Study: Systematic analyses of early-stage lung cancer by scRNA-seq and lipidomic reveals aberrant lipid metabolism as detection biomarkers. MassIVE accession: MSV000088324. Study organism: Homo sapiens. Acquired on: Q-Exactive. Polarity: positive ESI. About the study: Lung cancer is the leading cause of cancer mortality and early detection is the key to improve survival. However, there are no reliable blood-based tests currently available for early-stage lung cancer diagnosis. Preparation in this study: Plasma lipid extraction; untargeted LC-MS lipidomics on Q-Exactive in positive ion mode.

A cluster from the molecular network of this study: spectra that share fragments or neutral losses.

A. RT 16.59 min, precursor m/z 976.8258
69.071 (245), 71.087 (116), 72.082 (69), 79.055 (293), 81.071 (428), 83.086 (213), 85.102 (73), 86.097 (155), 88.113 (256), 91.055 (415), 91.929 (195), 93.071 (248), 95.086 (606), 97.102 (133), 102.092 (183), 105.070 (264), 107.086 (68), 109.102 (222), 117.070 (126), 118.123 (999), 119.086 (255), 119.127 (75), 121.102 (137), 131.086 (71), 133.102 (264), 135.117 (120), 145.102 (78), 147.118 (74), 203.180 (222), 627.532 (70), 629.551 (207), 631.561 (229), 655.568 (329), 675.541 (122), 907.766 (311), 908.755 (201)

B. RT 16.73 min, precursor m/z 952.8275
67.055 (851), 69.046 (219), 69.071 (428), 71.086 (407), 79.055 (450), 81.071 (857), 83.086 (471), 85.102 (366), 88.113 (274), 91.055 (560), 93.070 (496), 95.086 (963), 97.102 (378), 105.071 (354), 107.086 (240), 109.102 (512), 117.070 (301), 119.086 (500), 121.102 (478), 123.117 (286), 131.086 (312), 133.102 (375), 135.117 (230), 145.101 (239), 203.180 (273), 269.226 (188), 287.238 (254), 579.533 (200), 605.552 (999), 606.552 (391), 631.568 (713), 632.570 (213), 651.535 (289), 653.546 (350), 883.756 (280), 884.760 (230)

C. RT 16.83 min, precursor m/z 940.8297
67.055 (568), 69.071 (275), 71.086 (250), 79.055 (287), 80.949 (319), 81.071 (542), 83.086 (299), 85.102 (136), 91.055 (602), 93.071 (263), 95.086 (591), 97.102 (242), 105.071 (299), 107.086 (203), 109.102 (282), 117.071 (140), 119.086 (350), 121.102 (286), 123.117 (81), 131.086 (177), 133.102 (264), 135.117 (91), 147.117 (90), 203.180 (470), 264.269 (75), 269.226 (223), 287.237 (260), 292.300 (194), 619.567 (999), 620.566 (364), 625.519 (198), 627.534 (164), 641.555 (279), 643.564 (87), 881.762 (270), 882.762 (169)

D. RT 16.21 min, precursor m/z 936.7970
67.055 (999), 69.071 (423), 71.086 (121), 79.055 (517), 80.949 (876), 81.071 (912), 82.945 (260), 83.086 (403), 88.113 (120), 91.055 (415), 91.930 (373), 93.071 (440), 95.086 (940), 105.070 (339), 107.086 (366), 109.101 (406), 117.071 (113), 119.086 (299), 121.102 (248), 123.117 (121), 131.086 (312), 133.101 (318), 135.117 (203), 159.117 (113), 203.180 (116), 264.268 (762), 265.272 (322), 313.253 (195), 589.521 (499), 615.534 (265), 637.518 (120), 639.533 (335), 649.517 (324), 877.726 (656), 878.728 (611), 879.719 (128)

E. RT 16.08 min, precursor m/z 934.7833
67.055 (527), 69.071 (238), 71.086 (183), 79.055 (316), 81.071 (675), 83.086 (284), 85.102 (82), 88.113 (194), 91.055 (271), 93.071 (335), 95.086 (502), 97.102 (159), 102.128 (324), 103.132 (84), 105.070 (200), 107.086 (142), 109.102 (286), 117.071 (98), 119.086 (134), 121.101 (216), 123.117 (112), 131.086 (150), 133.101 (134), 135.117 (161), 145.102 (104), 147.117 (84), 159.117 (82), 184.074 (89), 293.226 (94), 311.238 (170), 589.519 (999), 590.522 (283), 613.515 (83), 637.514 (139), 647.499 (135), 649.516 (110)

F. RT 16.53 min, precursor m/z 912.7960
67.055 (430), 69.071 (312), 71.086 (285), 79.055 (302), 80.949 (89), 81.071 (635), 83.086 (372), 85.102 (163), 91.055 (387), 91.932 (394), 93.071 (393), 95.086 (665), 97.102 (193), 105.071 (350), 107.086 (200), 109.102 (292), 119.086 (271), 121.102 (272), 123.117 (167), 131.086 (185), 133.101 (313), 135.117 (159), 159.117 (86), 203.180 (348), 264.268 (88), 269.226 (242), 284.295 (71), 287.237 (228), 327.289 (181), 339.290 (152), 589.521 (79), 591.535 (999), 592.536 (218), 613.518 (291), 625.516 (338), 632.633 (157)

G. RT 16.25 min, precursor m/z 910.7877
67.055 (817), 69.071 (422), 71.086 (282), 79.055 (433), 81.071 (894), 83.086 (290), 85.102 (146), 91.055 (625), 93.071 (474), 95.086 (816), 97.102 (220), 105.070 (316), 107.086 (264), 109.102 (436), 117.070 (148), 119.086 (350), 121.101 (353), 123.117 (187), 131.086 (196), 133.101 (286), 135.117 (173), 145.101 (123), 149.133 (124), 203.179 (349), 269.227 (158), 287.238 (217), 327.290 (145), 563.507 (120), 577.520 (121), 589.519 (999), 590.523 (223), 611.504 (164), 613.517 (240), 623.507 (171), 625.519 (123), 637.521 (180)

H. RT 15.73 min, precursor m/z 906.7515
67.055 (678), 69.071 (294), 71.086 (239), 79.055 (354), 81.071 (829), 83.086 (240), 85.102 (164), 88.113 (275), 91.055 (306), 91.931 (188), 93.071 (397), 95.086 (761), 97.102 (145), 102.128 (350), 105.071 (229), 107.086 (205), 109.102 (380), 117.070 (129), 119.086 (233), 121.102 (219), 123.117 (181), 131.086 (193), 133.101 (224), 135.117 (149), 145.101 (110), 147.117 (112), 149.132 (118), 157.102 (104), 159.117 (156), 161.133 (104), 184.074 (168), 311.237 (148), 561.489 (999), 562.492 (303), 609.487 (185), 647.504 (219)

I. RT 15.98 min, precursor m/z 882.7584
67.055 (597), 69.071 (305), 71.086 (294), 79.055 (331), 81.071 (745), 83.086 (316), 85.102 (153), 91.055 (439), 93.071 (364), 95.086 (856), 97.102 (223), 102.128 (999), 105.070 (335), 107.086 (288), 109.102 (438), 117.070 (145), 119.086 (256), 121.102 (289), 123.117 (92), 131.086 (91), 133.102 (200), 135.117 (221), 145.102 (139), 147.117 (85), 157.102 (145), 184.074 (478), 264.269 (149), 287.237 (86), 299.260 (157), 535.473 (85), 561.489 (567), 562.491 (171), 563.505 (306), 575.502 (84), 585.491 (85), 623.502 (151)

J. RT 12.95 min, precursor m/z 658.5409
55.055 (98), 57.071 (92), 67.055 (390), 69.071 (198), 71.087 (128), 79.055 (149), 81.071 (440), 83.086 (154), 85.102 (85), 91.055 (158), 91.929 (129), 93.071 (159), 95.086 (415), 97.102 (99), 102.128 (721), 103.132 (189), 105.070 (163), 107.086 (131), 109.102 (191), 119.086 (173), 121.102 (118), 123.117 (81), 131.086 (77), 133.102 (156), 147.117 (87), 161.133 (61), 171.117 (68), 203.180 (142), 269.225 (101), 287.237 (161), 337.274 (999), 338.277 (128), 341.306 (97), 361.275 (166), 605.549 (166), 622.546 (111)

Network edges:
E - G: 23.996 (+C2)
G - I: 28.029 (+C2H4)
C - G: 30.042 (+C2H6)
B - G: 42.040 (+C3H6)
E - H: 28.032 (+C2H4)
I - J: 224.218 (+C15H28O)
C - F: 28.034 (+C2H4)
A - B: 23.998 (+C2)
D - F: 24.001 (+C2)

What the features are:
G: Peaks explained: 589.519 C38H69O4+, 81.071 C6H9+, 67.055 C5H7+. triacylglycerol; TG 55:6; C58H100O6; [M+NH4]+.
E: Fragments: 589.519 C38H69O4+, 95.086 C7H11+, 81.071 C6H9+, 67.055 C5H7+. Ion formula C60H104NO6+; adduct and structure open.
I: Fragments: 102.128 C6H16N+, 95.086 C7H11+, 81.071 C6H9+, 67.055 C5H7+. Precursor ion composition C56H100NO6+; no structure assigned.
C: Main product ions: 619.567 C40H75O4+, 91.055 C7H7+. Ion formula C60H110NO6+; adduct and structure open.
B: Ion formula C61H110NO6+; adduct and structure open. Class: Glycerolipids.
H: Ion formula C58H100NO6+; adduct and structure open. Class: Glycerolipids.
J: Ion formula C41H72NO5+; adduct and structure open.
F: Likely formula C58H102O6 ([M+NH4]+, ion C58H106NO6+).
A: Ion formula C63H110NO6+; adduct and structure open.
D: Ion formula C60H106NO6+; adduct and structure open.
